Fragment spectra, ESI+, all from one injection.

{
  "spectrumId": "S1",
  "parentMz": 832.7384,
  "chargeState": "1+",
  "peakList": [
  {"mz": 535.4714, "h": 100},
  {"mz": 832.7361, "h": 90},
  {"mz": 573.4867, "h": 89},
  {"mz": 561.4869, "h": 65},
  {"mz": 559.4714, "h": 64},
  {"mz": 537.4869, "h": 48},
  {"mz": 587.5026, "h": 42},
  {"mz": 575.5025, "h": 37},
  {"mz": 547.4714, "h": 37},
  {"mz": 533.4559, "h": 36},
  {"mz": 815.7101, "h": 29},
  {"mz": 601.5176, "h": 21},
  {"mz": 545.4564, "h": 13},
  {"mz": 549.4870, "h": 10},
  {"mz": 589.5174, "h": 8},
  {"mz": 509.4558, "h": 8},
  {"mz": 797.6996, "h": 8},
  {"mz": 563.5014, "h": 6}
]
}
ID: triacylglycerol; TG 49:3; C52H94O6; [M+NH4]+. Retention time: 599 s.
Peaks: 832.7361: precursor; 815.7101: C52H95O6+; 797.6996: C52H93O5+; 601.5176: C39H69O4+; 589.5174: C38H69O4+; 587.5026: C38H67O4+; 575.5025: C37H67O4+; 573.4867: C37H65O4+; 561.4869: C36H65O4+; 559.4714: C36H63O4+; 549.4870: C35H65O4+; 547.4714: C35H63O4+; 545.4564: C35H61O4+; 537.4869: C34H65O4+; 535.4714: C34H63O4+; 533.4559: C34H61O4+; 509.4558: C32H61O4+

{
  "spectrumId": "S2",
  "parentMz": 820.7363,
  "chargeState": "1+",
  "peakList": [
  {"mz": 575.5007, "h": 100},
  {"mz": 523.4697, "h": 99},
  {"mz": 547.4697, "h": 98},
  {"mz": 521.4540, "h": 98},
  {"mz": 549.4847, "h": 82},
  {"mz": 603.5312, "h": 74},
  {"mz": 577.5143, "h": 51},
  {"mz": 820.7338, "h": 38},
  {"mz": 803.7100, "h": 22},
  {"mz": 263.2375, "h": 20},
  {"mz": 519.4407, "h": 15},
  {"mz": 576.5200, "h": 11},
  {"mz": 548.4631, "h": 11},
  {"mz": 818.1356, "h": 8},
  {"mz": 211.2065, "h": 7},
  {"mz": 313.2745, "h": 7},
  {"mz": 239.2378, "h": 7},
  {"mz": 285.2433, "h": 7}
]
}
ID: [M+NH4]+ of TG 48:2, C51H94O6 (rule-based lipid annotation). Retention time: 601 s.
Peaks: 820.7338: precursor; 803.7100: C51H95O6+; 576.5200: C33H70NO6+; 519.4407: C33H59O4+; 313.2745: C19H37O3+; 285.2433: C17H33O3+; 263.2375: C18H31O+; 239.2378: C16H31O+; 211.2065: C14H27O+

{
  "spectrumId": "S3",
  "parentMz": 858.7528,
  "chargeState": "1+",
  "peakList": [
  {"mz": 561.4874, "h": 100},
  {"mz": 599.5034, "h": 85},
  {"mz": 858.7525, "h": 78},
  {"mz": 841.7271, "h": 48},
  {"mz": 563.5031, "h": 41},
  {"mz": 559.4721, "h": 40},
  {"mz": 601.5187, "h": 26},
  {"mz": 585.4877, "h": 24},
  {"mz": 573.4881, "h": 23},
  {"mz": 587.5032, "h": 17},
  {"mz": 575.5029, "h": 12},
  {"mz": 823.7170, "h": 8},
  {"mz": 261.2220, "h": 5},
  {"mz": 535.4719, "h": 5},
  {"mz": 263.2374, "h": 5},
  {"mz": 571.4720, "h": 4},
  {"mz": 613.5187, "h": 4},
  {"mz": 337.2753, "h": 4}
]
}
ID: triacylglycerol; TG 51:4; C54H96O6; [M+NH4]+. Only the total of carbons and double bonds is known. Retention time: 601 s.
Peaks: 858.7525: precursor; 841.7271: C54H97O6+; 823.7170: C54H95O5+; 613.5187: C40H69O4+; 601.5187: C39H69O4+; 599.5034: C39H67O4+; 587.5032: C38H67O4+; 585.4877: C38H65O4+; 575.5029: C37H67O4+; 573.4881: C37H65O4+; 571.4720: C37H63O4+; 563.5031: C36H67O4+; 561.4874: C36H65O4+; 559.4721: C36H63O4+; 535.4719: C34H63O4+; 263.2374: C18H31O+; 261.2220: C18H29O+

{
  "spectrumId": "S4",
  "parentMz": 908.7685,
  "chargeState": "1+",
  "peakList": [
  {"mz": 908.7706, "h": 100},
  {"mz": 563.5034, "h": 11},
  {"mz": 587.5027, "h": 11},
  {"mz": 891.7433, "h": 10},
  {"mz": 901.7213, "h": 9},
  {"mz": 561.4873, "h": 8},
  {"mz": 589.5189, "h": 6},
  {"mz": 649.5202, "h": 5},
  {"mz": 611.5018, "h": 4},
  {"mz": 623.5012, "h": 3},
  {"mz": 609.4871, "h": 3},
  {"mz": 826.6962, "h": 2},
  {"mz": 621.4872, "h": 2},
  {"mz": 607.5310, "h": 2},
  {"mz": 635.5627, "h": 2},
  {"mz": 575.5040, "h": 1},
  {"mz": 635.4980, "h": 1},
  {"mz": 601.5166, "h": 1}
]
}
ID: Composition C58H102NO6+; not identified further. Likely class: Glycerolipids. Retention time: 602 s.
Peaks: 908.7706: precursor; 891.7433: C58H99O6+; 826.6962: C52H92NO6+; 649.5202: C43H69O4+; 635.5627: C40H75O5+; 621.4872: C41H65O4+; 611.5018: C40H67O4+; 609.4871: C40H65O4+; 607.5310: C38H71O5+; 589.5189: C38H69O4+; 587.5027: C38H67O4+; 575.5040: C37H67O4+; 563.5034: C36H67O4+; 561.4873: C36H65O4+

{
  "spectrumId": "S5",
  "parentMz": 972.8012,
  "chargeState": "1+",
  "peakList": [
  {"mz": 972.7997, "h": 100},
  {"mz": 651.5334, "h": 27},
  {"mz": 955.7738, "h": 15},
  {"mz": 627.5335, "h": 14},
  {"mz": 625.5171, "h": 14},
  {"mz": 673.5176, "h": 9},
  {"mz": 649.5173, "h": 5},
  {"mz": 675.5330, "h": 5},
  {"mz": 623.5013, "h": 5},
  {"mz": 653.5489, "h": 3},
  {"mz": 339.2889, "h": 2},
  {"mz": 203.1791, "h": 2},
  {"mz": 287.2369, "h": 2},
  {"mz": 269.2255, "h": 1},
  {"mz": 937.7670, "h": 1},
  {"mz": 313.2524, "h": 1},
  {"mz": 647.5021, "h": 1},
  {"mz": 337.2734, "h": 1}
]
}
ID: Level 3: TG 60:10 | C63H102O6 | [M+NH4]+. Retention time: 604 s.
Peaks: 972.7997: precursor; 955.7738: C63H103O6+; 937.7670: C63H101O5+; 675.5330: C45H71O4+; 673.5176: C45H69O4+; 653.5489: C43H73O4+; 651.5334: C43H71O4+; 649.5173: C43H69O4+; 647.5021: C43H67O4+; 627.5335: C41H71O4+; 625.5171: C41H69O4+; 623.5013: C41H67O4+; 339.2889: C21H39O3+; 313.2524: C22H33O+; 287.2369: C20H31O+; 269.2255: C20H29+; 203.1791: C15H23+

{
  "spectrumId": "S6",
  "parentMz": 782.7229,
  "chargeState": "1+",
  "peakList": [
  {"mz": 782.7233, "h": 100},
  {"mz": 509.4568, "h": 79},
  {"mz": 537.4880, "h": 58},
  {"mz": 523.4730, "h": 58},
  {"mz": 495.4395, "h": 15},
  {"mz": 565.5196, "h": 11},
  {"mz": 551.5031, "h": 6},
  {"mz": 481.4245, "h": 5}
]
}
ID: triacylglycerol; TG 45:0; C48H92O6; [M+NH4]+. Retention time: 606 s.
Peaks: 782.7233: precursor; 565.5196: C36H69O4+; 551.5031: C35H67O4+; 537.4880: C34H65O4+; 523.4730: C33H63O4+; 509.4568: C32H61O4+; 495.4395: C31H59O4+; 481.4245: C30H57O4+

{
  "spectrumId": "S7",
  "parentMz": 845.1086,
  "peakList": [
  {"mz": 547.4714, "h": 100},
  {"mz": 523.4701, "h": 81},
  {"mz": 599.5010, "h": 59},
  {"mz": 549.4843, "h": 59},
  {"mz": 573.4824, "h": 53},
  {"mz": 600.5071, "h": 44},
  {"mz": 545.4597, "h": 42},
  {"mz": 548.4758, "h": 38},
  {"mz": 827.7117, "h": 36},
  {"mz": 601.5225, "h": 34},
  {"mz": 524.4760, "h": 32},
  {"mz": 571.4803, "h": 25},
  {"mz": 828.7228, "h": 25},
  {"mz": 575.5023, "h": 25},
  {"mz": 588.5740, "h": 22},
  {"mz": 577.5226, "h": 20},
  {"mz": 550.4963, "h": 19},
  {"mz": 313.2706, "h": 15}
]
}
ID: Unknown. Retention time: 606 s.

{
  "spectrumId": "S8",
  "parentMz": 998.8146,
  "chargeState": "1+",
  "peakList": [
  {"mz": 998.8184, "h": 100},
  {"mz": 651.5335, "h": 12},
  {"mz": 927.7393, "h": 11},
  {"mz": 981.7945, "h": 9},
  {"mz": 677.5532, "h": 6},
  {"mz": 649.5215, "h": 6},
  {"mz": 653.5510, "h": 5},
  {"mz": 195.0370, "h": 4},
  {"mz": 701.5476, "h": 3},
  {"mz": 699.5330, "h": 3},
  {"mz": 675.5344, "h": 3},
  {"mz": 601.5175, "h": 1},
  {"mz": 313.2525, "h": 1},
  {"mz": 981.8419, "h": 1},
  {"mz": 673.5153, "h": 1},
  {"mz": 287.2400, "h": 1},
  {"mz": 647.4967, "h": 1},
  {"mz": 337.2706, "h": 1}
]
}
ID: Lipid: TG 62:11 (C65H104O6, [M+NH4]+). Retention time: 607 s.
Peaks: 998.8184: precursor; 981.7945: C65H105O6+; 699.5330: C47H71O4+; 677.5532: C45H73O4+; 675.5344: C45H71O4+; 653.5510: C43H73O4+; 651.5335: C43H71O4+; 649.5215: C43H69O4+; 601.5175: C39H69O4+; 313.2525: C22H33O+

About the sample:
Species: Homo sapiens
Method: QTOF positive mode
Material: white subcutaneous adipose tissue
Project: Metabolomics Workbench ST000662 - GNPS - Lipidomics of hormone-sensitive lipase variants
Keywords: Metabolomics Workbench, ST000662, MS analysis
MassIVE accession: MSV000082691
